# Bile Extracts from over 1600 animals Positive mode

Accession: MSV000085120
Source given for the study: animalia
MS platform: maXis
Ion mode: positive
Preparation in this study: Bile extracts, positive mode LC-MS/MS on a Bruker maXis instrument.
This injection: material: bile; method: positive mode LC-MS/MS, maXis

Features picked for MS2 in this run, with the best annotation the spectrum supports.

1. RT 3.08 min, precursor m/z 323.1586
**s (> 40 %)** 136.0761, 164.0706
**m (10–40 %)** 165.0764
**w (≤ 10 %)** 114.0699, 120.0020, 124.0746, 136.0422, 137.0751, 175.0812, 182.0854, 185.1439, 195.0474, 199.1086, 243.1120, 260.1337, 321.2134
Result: The ion is C16H23N2O5+.
Fragment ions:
124.0746 C7H10NO+
136.0761 C8H10NO+
164.0706 C9H10NO2+

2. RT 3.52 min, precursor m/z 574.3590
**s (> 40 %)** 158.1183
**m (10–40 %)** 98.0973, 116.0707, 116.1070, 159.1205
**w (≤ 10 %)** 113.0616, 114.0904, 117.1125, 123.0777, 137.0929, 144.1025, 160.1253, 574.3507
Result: The ion is C29H52NO10+.
Fragment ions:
98.0973 C6H12N+
116.0707 C5H10NO2+
116.1070 C6H14NO+
158.1183 C8H16NO2+

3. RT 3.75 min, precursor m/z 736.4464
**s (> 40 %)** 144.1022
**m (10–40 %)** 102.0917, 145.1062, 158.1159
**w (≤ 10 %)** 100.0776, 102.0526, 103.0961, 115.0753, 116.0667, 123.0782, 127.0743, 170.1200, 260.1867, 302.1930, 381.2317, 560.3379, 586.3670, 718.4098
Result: Ion C42H55FN9O2+; neutral C42H54FN9O2, RDBE 20; structure open.
Fragment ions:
102.0917 C5H12NO+
115.0753 C6H11O2+
127.0743 C7H11O2+
144.1022 C7H14NO2+
